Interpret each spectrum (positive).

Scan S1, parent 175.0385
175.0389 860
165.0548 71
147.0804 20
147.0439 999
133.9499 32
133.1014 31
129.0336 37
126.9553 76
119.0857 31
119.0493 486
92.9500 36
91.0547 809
Ion formula C10H7O3+; adduct and structure open. (p = 1.00). Observed at 2.6 min.
Fragment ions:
  175.0389: precursor
  147.0439: C9H7O2+ loss of CO
  119.0493: C8H7O+ loss of C2O2
  91.0547: C7H7+ loss of C3O3

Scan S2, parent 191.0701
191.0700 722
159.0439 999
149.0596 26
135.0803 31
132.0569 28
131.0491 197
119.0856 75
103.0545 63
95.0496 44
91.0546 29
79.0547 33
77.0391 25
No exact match. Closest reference: Sinapyl alcohol, COc1cc(C=CCO)cc(OC)c1O ([M+H-H2O]+ 193.0859), shifted by -2.0157 (-H2). 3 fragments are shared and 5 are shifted. That gives C11H11O3+. The formula is firmer than the structure. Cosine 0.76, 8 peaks. Observed at 2.7 min.
Fragment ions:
  191.0700: precursor
  159.0439: C10H7O2+ loss of CH4O
  149.0596: C9H9O2+ loss of C2H2O
  135.0803: C9H11O+ loss of C2O2
  131.0491: C9H7O+ loss of C2H4O2
  119.0856: C9H11+ loss of C2O3
  103.0545: C8H7+ loss of C3H4O3
  95.0496: C6H7O+ loss of C5H4O2
  91.0546: C7H7+
  79.0547: C6H7+
  77.0391: C6H5+

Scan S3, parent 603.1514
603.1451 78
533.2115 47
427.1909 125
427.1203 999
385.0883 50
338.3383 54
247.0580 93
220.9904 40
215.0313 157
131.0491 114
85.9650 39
C23H32NaO17+; most likely C23H32O17 as [M+Na]+. No structure assigned. Another ion of the same compound would help confirm this. (p = 0.92). Observed at 2.6 min.
Fragment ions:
  427.1203: C17H24NaO11+
  247.0580: C11H12NaO5+
  220.9904: C4H6NaO9+
  215.0313: C10H8NaO4+
  131.0491: C9H7O+

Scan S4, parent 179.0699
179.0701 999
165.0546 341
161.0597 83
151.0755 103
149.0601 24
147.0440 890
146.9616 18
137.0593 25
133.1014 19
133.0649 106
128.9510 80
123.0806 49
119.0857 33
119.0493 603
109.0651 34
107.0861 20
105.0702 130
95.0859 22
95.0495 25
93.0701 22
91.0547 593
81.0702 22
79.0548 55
Ion formula C10H11O3+; adduct and structure open. (p = 1.00). Observed at 2.7 min.
Fragment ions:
  179.0701: precursor
  165.0546: C9H9O3+ loss of CH2
  161.0597: C10H9O2+ loss of H2O
  151.0755: C9H11O2+ loss of CO
  147.0440: C9H7O2+ loss of CH4O
  133.0649: C9H9O+ loss of CH2O2
  123.0806: C8H11O+ loss of C2O2
  119.0493: C8H7O+ loss of C2H4O2
  105.0702: C8H9+ loss of C2H2O3
  91.0547: C7H7+ loss of C3H4O3
  79.0548: C6H7+

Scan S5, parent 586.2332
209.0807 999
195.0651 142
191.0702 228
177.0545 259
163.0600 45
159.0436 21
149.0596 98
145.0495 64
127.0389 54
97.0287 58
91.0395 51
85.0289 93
C23H40NO16+; most likely C23H36O16 as [M+NH4]+. No structure assigned. Likely class: Prenol lipids. (p = 0.99). Observed at 2.7 min.
Fragment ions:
  209.0807: C11H13O4+
  195.0651: C10H11O4+
  191.0702: C11H11O3+
  177.0545: C10H9O3+
  163.0600: C6H11O5+
  149.0596: C9H9O2+
  145.0495: C6H9O4+
  127.0389: C6H7O3+
  97.0287: C5H5O2+
  91.0395: C3H7O3+
  85.0289: C4H5O2+
Candidates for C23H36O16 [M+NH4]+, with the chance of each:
  COC(=O)C1=COC(OC2OC(COC3OC(CO)C(O)C(O)C3O)C(O)C(O)C2O)C2C(C)(O)CCC12O (12%)
  COC(=O)C1=COC(OC2OC(COC3OC(CO)C(O)C(O)C3O)C(O)C(O)C2O)C2C(C)C(O)CC12O (6%)
  none of these (82%)

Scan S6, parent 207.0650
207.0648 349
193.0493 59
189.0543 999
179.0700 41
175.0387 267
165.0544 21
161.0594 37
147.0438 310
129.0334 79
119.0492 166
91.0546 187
Ion formula C11H11O4+; adduct and structure open. (p = 1.00). Observed at 2.5 min.
Fragment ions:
  207.0648: precursor
  193.0493: C10H9O4+ loss of CH2
  189.0543: C11H9O3+ loss of H2O
  179.0700: C10H11O3+ loss of CO
  175.0387: C10H7O3+ loss of CH4O
  147.0438: C9H7O2+ loss of C2H4O2
  129.0334: C9H5O+ loss of C2H6O3
  119.0492: C8H7O+ loss of C3H4O3
  91.0546: C7H7+

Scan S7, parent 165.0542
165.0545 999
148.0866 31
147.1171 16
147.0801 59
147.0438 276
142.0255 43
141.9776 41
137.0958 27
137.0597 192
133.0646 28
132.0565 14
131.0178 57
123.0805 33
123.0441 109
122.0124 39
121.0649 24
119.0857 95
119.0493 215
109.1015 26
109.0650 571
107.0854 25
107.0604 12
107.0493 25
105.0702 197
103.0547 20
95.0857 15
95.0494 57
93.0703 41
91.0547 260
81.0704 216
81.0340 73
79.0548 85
Ion formula C9H9O3+; adduct and structure open. (p = 1.00). Observed at 2.6 min.
Fragment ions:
  165.0545: precursor
  147.0438: C9H7O2+ loss of H2O
  137.0597: C8H9O2+ loss of CO
  123.0441: C7H7O2+ loss of C2H2O
  121.0649: C8H9O+ loss of CO2
  119.0493: C8H7O+ loss of CH2O2
  109.0650: C7H9O+ loss of C2O2
  107.0493: C7H7O+ loss of C2H2O2
  95.0494: C6H7O+ loss of C3H2O2
  93.0703: C7H9+ loss of C2O3
  91.0547: C7H7+ loss of C2H2O3
  81.0704: C6H9+ loss of C3O3
  81.0340: C5H5O+ loss of C4H4O2
  79.0548: C6H7+ loss of C3H2O3

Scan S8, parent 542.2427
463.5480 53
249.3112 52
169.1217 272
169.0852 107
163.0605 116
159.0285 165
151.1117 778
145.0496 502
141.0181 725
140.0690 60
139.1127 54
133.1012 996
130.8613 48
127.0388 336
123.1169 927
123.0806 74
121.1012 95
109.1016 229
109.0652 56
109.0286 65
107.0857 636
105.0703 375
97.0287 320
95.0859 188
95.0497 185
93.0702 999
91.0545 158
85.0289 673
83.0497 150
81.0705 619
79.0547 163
C22H40NO14+; most likely C22H36O14 as [M+NH4]+. No structure assigned. (p = 0.99). Observed at 2.6 min.
Fragment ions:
  169.1217: C10H17O2+
  169.0852: C9H13O3+
  163.0605: C6H11O5+
  159.0285: C6H7O5+
  151.1117: C10H15O+
  145.0496: C6H9O4+
  141.0181: C6H5O4+
  139.1127: C9H15O+
  133.1012: C10H13+
  127.0388: C6H7O3+
  123.1169: C9H15+
  123.0806: C8H11O+
  121.1012: C9H13+
  109.1016: C8H13+
  109.0652: C7H9O+
  109.0286: C6H5O2+
  107.0857: C8H11+
  105.0703: C8H9+
  97.0287: C5H5O2+
  95.0859: C7H11+
  95.0497: C6H7O+
  93.0702: C7H9+
  91.0545: C7H7+
  85.0289: C4H5O2+
  83.0497: C5H7O+
  81.0705: C6H9+
  79.0547: C6H7+

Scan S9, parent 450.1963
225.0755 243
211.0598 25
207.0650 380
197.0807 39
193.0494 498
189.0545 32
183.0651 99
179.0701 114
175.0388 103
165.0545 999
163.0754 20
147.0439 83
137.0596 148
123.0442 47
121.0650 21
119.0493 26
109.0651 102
C19H32NO11+; most likely C19H28O11 as [M+NH4]+. No structure assigned. (p = 0.94). Observed at 2.7 min.
Fragment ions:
  225.0755: C11H13O5+
  207.0650: C11H11O4+
  193.0494: C10H9O4+
  183.0651: C9H11O4+
  179.0701: C10H11O3+
  175.0388: C10H7O3+
  165.0545: C9H9O3+
  147.0439: C9H7O2+
  137.0596: C8H9O2+
  123.0442: C7H7O2+
  109.0651: C7H9O+
Candidates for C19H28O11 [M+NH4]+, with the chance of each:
  CCOC1C=C(CO)C2C(OC3OC(CO)C(O)C(O)C3O)OC=C(C(=O)OC)C12 (16%)
  CCOC1C=C(C)C2C(OC3OC(CO)C(O)C(O)C3O)OC=C(C(=O)OC)C12O (11%)
  CCOC1C2C(C(=O)OC)=COC(OC3OC(CO)C(O)C(O)C3O)C2C2(C)OC12 (in silico) (6%)
  CC=C1C(OC2OC(CO)C(O)C(O)C2O)OC=C(C(=O)OC)C1CC(=O)OCC (6%)
  none of these (61%)

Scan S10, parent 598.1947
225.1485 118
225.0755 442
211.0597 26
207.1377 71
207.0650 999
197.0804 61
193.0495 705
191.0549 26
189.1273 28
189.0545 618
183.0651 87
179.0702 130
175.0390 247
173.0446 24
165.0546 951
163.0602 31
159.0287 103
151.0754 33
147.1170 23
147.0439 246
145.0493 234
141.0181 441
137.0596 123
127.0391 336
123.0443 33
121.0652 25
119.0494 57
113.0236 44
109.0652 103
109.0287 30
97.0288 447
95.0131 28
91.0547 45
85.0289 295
C23H36NO17+; most likely C23H32O17 as [M+NH4]+. No structure assigned. (p = 0.99). Observed at 2.6 min.
Fragment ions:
  225.1485: C13H21O3+
  225.0755: C11H13O5+
  207.1377: C13H19O2+
  207.0650: C11H11O4+
  197.0804: C10H13O4+
  193.0495: C10H9O4+
  189.0545: C11H9O3+
  183.0651: C9H11O4+
  179.0702: C10H11O3+
  175.0390: C10H7O3+
  165.0546: C9H9O3+
  159.0287: C6H7O5+
  147.0439: C9H7O2+
  145.0493: C6H9O4+
  141.0181: C6H5O4+
  137.0596: C8H9O2+
  127.0391: C6H7O3+
  119.0494: C8H7O+
  113.0236: C5H5O3+
  109.0652: C7H9O+
  97.0288: C5H5O2+
  91.0547: C7H7+
  85.0289: C4H5O2+

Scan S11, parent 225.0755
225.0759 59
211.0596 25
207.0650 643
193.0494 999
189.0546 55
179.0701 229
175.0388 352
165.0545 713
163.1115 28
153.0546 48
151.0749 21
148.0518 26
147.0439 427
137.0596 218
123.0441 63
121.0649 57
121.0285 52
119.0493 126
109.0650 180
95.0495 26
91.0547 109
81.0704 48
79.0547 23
Ion formula C11H13O5+; adduct and structure open. (p = 1.00). Observed at 2.6 min.
Fragment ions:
  225.0759: precursor
  207.0650: C11H11O4+ loss of H2O
  193.0494: C10H9O4+ loss of CH4O
  189.0546: C11H9O3+ loss of 2 H2O
  179.0701: C10H11O3+ loss of CH2O2
  175.0388: C10H7O3+ loss of CH6O2
  165.0545: C9H9O3+ loss of C2H4O2
  153.0546: C8H9O3+ loss of C3H4O2
  147.0439: C9H7O2+ loss of C2H6O3
  137.0596: C8H9O2+ loss of C3H4O3
  123.0441: C7H7O2+
  121.0649: C8H9O+
  121.0285: C7H5O2+
  119.0493: C8H7O+
  109.0650: C7H9O+
  91.0547: C7H7+
  81.0704: C6H9+

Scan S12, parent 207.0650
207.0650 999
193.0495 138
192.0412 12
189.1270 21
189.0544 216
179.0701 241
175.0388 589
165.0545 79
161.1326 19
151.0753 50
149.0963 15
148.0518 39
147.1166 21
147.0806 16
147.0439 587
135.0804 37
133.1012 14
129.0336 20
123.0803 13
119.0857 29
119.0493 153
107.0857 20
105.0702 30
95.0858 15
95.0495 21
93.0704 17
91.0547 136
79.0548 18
Ion formula C11H11O4+; adduct and structure open. Possibly formed in the source. (p = 1.00). Observed at 2.7 min.
Fragment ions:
  207.0650: precursor
  193.0495: C10H9O4+ loss of CH2
  189.0544: C11H9O3+ loss of H2O
  179.0701: C10H11O3+ loss of CO
  175.0388: C10H7O3+ loss of CH4O
  165.0545: C9H9O3+ loss of C2H2O
  151.0753: C9H11O2+ loss of C2O2
  147.0439: C9H7O2+ loss of C2H4O2
  135.0804: C9H11O+ loss of C2O3
  119.0857: C9H11+ loss of C2O4
  119.0493: C8H7O+ loss of C3H4O3
  105.0702: C8H9+
  91.0547: C7H7+

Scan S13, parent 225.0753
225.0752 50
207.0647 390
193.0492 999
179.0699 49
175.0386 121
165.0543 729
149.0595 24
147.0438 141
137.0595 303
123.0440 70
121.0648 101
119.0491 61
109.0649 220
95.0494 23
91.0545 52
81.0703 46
Ion formula C11H13O5+; adduct and structure open. Possibly formed in the source. (p = 1.00). Observed at 2.7 min.
Fragment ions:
  225.0752: precursor
  207.0647: C11H11O4+ loss of H2O
  193.0492: C10H9O4+ loss of CH4O
  179.0699: C10H11O3+ loss of CH2O2
  175.0386: C10H7O3+ loss of CH6O2
  165.0543: C9H9O3+ loss of C2H4O2
  147.0438: C9H7O2+ loss of C2H6O3
  137.0595: C8H9O2+ loss of C3H4O3
  123.0440: C7H7O2+
  121.0648: C8H9O+
  119.0491: C8H7O+
  109.0649: C7H9O+
  91.0545: C7H7+
  81.0703: C6H9+

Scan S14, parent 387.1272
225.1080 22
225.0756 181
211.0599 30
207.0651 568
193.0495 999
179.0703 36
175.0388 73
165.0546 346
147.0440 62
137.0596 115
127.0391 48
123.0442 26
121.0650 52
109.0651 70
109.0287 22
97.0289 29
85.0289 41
Best ion formula, uncertain: C17H23O10+. (p = 0.79). Observed at 2.7 min.
Fragment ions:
  225.0756: C11H13O5+
  207.0651: C11H11O4+
  193.0495: C10H9O4+
  175.0388: C10H7O3+
  165.0546: C9H9O3+
  147.0440: C9H7O2+
  137.0596: C8H9O2+
  127.0391: C6H7O3+
  121.0650: C8H9O+
  109.0651: C7H9O+
  85.0289: C4H5O2+

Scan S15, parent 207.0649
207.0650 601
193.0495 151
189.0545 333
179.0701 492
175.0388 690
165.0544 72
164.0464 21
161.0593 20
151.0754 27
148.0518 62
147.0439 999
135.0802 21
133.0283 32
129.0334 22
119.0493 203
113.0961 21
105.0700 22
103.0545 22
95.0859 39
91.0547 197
Ion formula C11H11O4+; adduct and structure open. (p = 1.00). Observed at 2.5 min.
Fragment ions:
  207.0650: precursor
  193.0495: C10H9O4+ loss of CH2
  189.0545: C11H9O3+ loss of H2O
  179.0701: C10H11O3+ loss of CO
  175.0388: C10H7O3+ loss of CH4O
  165.0544: C9H9O3+ loss of C2H2O
  147.0439: C9H7O2+ loss of C2H4O2
  119.0493: C8H7O+ loss of C3H4O3
  91.0547: C7H7+

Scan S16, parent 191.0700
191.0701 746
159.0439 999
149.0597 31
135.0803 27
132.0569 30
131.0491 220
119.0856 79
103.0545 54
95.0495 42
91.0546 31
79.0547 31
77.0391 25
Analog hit: Sinapyl alcohol | COc1cc(C=CCO)cc(OC)c1O | [M+H-H2O]+ | delta -2.0157 | -H2. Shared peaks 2, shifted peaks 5. Ion formula C11H11O3+. Treat the relationship as a lead only. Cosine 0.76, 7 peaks. Observed at 2.6 min.
Fragment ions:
  191.0701: precursor
  159.0439: C10H7O2+ loss of CH4O
  149.0597: C9H9O2+ loss of C2H2O
  135.0803: C9H11O+ loss of C2O2
  131.0491: C9H7O+ loss of C2H4O2
  119.0856: C9H11+ loss of C2O3
  103.0545: C8H7+ loss of C3H4O3
  95.0495: C6H7O+ loss of C5H4O2
  91.0546: C7H7+
  79.0547: C6H7+
  77.0391: C6H5+

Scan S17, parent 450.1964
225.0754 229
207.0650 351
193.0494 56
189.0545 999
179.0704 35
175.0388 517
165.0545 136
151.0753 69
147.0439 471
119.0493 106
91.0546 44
C19H32NO11+; most likely C19H28O11 as [M+NH4]+. No structure assigned. Likely class: Prenol lipids. (p = 0.99). Observed at 2.5 min.
Fragment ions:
  225.0754: C11H13O5+
  207.0650: C11H11O4+
  193.0494: C10H9O4+
  189.0545: C11H9O3+
  175.0388: C10H7O3+
  165.0545: C9H9O3+
  151.0753: C9H11O2+
  147.0439: C9H7O2+
  119.0493: C8H7O+
  91.0546: C7H7+
Candidates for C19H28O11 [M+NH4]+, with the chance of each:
  CCOC1C=C(CO)C2C(OC3OC(CO)C(O)C(O)C3O)OC=C(C(=O)OC)C12 (50%)
  CCOC1C=C(C)C2C(OC3OC(CO)C(O)C(O)C3O)OC=C(C(=O)OC)C12O (14%)
  CC=C1C(OC2OC(CO)C(O)C(O)C2O)OC=C(C(=O)OC)C1CC(=O)OCC (6%)
  none of these (30%)

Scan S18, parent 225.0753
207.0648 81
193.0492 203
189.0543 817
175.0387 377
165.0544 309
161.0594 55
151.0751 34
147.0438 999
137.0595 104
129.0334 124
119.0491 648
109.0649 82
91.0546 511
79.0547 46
Ion formula C11H13O5+; adduct and structure open. Likely class: Prenol lipids. (p = 1.00). Observed at 2.5 min.
Fragment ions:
  207.0648: C11H11O4+ loss of H2O
  193.0492: C10H9O4+ loss of CH4O
  189.0543: C11H9O3+ loss of 2 H2O
  175.0387: C10H7O3+ loss of CH6O2
  165.0544: C9H9O3+ loss of C2H4O2
  161.0594: C10H9O2+ loss of CH2O2 + H2O
  147.0438: C9H7O2+ loss of C2H6O3
  137.0595: C8H9O2+ loss of C3H4O3
  129.0334: C9H5O+ loss of C2H8O4
  119.0491: C8H7O+
  109.0649: C7H9O+
  91.0546: C7H7+
  79.0547: C6H7+

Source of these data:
Organism or sample type: Stachytarpheta cayennensis
Acquired on: Q Exactive
Latitude and longitude as deposited: 21.62 N, 158.01 W
Material: plant
Method: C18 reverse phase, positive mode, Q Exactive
Extract: methanol-water (4:1)
Data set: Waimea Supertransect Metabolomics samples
